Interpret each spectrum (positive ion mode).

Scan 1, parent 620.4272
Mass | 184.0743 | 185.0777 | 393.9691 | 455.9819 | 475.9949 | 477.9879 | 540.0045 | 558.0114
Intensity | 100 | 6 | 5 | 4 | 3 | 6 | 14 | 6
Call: Fragments are those of a phosphatidylcholine. Mass fits PC 24:1, C32H62NO8P, as [M+H]+. Elutes at 7.2 min.

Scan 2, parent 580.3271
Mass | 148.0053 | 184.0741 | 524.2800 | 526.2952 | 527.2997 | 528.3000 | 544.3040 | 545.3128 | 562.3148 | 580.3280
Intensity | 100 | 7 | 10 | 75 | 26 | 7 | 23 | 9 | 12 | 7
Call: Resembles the [M+Na]+ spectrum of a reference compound (CC(CCC(O)C(C)C(=O)NCCS(=O)(=O)O)C1CCC2C3C(O)CC4CC(O)CCC4(C)C3CC(O)C12C, m/z 596.3228); the precursor differs by -O. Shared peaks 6, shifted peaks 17. Likely C29H51NO7S, observed as [M+Na]+. Probably one oxygen fewer (a deoxy form); the site is not known. The link is tentative. Elutes at 4.9 min.
Peaks: m/z 148.0053 C4H6NO3S+; m/z 562.3148 C29H49NNaO6S+ loss of H2O; m/z 580.3280 C29H51NNaO7S+ (precursor)

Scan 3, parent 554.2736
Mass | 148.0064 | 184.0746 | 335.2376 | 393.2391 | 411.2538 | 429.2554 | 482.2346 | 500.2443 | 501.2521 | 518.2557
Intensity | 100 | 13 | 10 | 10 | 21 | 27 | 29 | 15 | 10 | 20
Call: Likely formula C26H45NO8S ([M+Na]+, ion C26H45NNaO8S+). Elutes at 3.5 min.
Chance of each structure for C26H45NO8S [M+Na]+: CC(CCC(=O)NCCS(=O)(=O)O)C1CCC2C3C(O)C(O)C4CC(O)CCC4(C)C3CC(O)C12C (in silico): 8%; CC(CCC(=O)NCCS(=O)(=O)O)C1CCC2C3C(O)CC4C(O)C(O)CCC4(C)C3CC(O)C12C: 4%; other: 88%
Peaks: m/z 148.0064 C4H6NO3S+

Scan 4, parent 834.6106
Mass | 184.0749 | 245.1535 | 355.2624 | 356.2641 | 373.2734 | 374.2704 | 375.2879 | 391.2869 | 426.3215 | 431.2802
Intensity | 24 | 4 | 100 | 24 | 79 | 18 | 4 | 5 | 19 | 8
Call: Composition C48H84NO10+; not identified further. Elutes at 5.0 min.
Peaks: m/z 245.1535 C16H21O2+; m/z 355.2624 C24H35O2+; m/z 373.2734 C24H37O3+; m/z 374.2704 C23H36NO3+; m/z 375.2879 C24H39O3+; m/z 426.3215 C24H44NO5+; m/z 431.2802 C26H39O5+

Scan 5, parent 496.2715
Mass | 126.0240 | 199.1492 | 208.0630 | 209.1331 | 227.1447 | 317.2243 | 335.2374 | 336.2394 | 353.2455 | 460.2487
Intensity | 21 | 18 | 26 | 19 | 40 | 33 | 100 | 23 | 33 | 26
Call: Composition C26H42NO6S+; not identified further. Elutes at 3.9 min.
Peaks: m/z 199.1492 C15H19+; m/z 208.0630 C7H14NO4S+; m/z 209.1331 C16H17+; m/z 317.2243 C24H29+; m/z 353.2455 C24H33O2+; m/z 460.2487 C26H38NO4S+ loss of 2 H2O

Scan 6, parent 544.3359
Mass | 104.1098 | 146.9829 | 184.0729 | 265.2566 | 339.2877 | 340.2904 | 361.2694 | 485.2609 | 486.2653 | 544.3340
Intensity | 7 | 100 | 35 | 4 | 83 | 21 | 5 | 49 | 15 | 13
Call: Likely formula C26H52NO7P ([M+Na]+, ion C26H52NNaO7P+). Elutes at 6.0 min.
Peaks: m/z 361.2694 C21H38NaO3+; m/z 485.2609 C23H43NaO7P+ loss of C3H9N; m/z 544.3340 C26H52NNaO7P+ (precursor)

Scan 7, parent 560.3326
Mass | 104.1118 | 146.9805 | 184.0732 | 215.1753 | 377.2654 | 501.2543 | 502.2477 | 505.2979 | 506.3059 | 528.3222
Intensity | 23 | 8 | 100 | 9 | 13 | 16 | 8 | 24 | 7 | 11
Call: Composition C26H52NNaO8P+; not identified further. Another ion of the same compound would help confirm this. Elutes at 5.5 min.
Peaks: m/z 146.9805 C2H5NaO4P+; m/z 501.2543 C23H43NaO8P+ loss of C3H9N

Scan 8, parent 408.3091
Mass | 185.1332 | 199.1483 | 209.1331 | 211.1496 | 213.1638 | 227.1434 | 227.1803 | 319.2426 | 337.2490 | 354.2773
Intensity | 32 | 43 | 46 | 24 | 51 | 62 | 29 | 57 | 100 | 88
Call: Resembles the [M+H]+ spectrum of glycocholic acid (CC(CCC(=O)NCC(=O)O)C1CCC2C3C(O)CC4CC(O)CCC4(C)C3CC(O)C12C, m/z 466.3163); the precursor differs by -C2H2O2. 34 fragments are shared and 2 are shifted. Formula C24H41NO4, [M+H]+. Treat the relationship as a lead only. Elutes at 4.6 min.
Peaks: m/z 185.1332 C14H17+; m/z 199.1483 C15H19+; m/z 209.1331 C16H17+; m/z 211.1496 C16H19+; m/z 213.1638 C16H21+; m/z 319.2426 C24H31+ loss of H11NO4; m/z 337.2490 C24H33O+ loss of H9NO3; m/z 354.2773 C24H36NO+ loss of 3 H2O

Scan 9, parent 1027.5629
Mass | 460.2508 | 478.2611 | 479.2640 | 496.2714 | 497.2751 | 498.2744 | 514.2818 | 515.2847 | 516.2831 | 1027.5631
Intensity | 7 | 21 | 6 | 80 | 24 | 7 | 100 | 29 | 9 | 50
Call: Composition C52H87N2O14S2+; not identified further. Elutes at 3.9 min.

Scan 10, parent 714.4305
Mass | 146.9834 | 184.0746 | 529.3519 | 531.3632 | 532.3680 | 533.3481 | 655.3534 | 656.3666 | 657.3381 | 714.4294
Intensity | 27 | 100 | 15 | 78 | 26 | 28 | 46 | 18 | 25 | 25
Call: Composition C35H66NNaO10P+; not identified further. Elutes at 6.5 min.
Peaks: m/z 146.9834 C4H4O4P+; m/z 655.3534 C32H57NaO10P+ loss of C3H9N; m/z 714.4294 C35H66NNaO10P+ (precursor)

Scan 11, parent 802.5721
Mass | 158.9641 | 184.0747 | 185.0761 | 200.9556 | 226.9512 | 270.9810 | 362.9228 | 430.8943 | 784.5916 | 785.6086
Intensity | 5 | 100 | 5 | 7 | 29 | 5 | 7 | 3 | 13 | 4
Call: Formula only (level 4): ion C47H81NO7P+; adduct uncertain. Elutes at 10.1 min.

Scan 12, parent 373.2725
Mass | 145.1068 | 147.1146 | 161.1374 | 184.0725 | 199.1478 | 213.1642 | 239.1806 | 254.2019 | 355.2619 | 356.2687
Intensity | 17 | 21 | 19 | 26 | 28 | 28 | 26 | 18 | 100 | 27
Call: Composition C24H37O3+; not identified further. Elutes at 5.0 min.
Peaks: m/z 199.1478 C15H19+; m/z 213.1642 C16H21+; m/z 239.1806 C18H23+; m/z 355.2619 C24H35O2+ loss of H2O

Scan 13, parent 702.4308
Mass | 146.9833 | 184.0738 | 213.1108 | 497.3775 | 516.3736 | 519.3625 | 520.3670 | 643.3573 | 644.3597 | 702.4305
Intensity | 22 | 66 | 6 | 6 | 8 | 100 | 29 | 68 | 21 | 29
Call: Likely formula C34H66NO10P ([M+Na]+, ion C34H66NNaO10P+). Likely class: Glycerophospholipids. Elutes at 6.8 min.
Peaks: m/z 146.9833 C4H4O4P+; m/z 643.3573 C31H57NaO10P+ loss of C3H9N; m/z 702.4305 C34H66NNaO10P+ (precursor)

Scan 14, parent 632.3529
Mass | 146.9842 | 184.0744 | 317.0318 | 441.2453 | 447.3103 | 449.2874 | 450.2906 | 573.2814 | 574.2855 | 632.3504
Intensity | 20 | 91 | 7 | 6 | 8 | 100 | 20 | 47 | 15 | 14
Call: Level 3: C29H56NO10P | [M+Na]+ | PC 21:1;O2 or isomer. Elutes at 6.1 min.
Peaks: m/z 146.9842 C4H4O4P+; m/z 573.2814 C26H47NaO10P+ loss of C3H9N; m/z 632.3504 C29H56NNaO10P+ (precursor)

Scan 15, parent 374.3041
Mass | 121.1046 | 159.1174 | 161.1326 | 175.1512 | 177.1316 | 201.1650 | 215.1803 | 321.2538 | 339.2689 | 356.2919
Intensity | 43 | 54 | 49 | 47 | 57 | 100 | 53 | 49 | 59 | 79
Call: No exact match. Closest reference: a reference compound, CC(CCC(=O)O)C1CCC2C3CCC4C(O)C(O)CCC4(C)C3CCC12C ([M+H-H2O]+ 375.2894), shifted by -0.9840 (+HN -O). 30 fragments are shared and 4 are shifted. Ion formula C24H40NO2+. Treat the relationship as a lead only. Elutes at 5.1 min.
Peaks: m/z 159.1174 C12H15+; m/z 161.1326 C12H17+; m/z 201.1650 C15H21+; m/z 215.1803 C16H23+; m/z 339.2689 C24H35O+ loss of H2O + NH3; m/z 356.2919 C24H38NO+ loss of H2O

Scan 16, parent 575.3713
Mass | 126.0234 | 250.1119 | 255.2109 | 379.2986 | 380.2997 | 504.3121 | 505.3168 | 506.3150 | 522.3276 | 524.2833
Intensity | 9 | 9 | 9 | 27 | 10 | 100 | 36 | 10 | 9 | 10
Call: Likely formula C29H51NO7S ([M+NH4]+, ion C29H55N2O7S+). Likely class: Steroids and steroid derivatives. Elutes at 4.9 min.
Chance of each structure for C29H51NO7S [M+NH4]+: CC(CCCC(C)C1CCC2C3C(O)CC4CC(O)CCC4(C)C3CC(O)C12C)C(=O)NCCS(=O)(=O)O: 47%; other: 53%
Peaks: m/z 250.1119 C10H20NO4S+; m/z 255.2109 C19H27+; m/z 504.3121 C29H46NO4S+ loss of H9NO3; m/z 522.3276 C29H48NO5S+ loss of 2 H2O + NH3

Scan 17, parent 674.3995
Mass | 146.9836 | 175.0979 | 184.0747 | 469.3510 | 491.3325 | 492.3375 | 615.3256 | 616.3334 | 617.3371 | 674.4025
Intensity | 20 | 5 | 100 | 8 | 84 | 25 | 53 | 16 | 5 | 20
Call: Composition C32H62NNaO10P+; not identified further. Likely class: Glycerophospholipids. Elutes at 6.3 min.
Peaks: m/z 146.9836 C4H4O4P+; m/z 175.0979 C8H15O4+; m/z 615.3256 C29H53NaO10P+ loss of C3H9N; m/z 674.4025 C32H62NNaO10P+ (precursor)

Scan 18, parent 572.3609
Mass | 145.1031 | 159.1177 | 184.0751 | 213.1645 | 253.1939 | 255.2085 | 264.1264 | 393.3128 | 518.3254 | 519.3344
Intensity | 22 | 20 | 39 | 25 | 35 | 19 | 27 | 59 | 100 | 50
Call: Precursor ion composition C30H54NO7S+; no structure assigned. Elutes at 5.2 min.
Peaks: m/z 145.1031 C8H17S+; m/z 159.1177 C12H15+; m/z 213.1645 C16H21+; m/z 253.1939 C19H25+; m/z 255.2085 C19H27+; m/z 264.1264 C11H22NO4S+; m/z 393.3128 C28H41O+; m/z 519.3344 C27H51O7S+ loss of C3H3N

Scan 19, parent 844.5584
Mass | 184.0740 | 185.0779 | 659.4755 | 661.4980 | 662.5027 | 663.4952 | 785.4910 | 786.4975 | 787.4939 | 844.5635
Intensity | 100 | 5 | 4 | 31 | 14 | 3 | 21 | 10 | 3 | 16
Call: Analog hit: PC 36:1 | [M+Na]+ | delta +33.9610 | +Cl -H. (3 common, 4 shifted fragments) That gives C44H85ClNO8P ([M+Na]+). The formula is firmer than the structure. Elutes at 7.1 min.
Peaks: m/z 785.4910 C41H76ClNaO8P+ loss of C3H9N; m/z 844.5635 C44H85ClNNaO8P+ (precursor)

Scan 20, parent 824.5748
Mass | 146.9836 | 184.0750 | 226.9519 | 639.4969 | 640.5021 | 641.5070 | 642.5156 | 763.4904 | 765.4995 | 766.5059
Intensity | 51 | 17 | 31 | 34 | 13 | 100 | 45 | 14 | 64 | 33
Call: Lipid PC 38:5;O (C46H82NO9P, [M+H]+); chains and positions are not fixed. Elutes at 9.3 min.
Peaks: m/z 146.9836 C4H4O4P+; m/z 765.4995 C43H74O9P+ loss of C3H9N; m/z 766.5059 C42H73NO9P+ loss of C4H10

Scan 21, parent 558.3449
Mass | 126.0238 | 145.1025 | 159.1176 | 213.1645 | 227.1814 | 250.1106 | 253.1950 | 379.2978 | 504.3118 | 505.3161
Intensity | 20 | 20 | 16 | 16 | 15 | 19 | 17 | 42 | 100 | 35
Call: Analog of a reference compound (CC(CCC(=O)NCCS(=O)(=O)O)C1C(O)CC2C3C(O)CC4CC(O)CCC4(C)C3CCC21C); mass difference +42.0470, +C3H6. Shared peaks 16, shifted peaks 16. Formula C29H51NO7S, [M+H]+. The scaffold is a hypothesis. Elutes at 4.9 min.
Peaks: m/z 145.1025 C11H13+; m/z 159.1176 C12H15+; m/z 213.1645 C16H21+; m/z 227.1814 C14H27S+; m/z 250.1106 C10H20NO4S+; m/z 253.1950 C19H25+; m/z 379.2978 C27H39O+; m/z 504.3118 C29H46NO4S+ loss of 3 H2O

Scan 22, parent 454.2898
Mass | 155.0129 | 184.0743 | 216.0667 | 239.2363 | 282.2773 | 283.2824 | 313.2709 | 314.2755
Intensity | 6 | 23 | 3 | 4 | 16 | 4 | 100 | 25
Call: Composition C21H45NO7P+; not identified further. Elutes at 5.8 min.
Peaks: m/z 282.2773 C18H36NO+; m/z 313.2709 C19H37O3+

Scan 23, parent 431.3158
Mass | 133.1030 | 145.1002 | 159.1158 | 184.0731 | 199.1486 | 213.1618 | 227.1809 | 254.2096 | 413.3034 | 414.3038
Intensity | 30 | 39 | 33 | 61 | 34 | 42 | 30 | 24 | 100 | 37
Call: Level 4: C27H43O4+. Elutes at 5.0 min.
Peaks: m/z 145.1002 C11H13+; m/z 159.1158 C12H15+; m/z 199.1486 C15H19+; m/z 213.1618 C16H21+; m/z 227.1809 C17H23+; m/z 413.3034 C27H41O3+ loss of H2O

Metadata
Source given for the study: animalia
Acquired on: maXis
Preparation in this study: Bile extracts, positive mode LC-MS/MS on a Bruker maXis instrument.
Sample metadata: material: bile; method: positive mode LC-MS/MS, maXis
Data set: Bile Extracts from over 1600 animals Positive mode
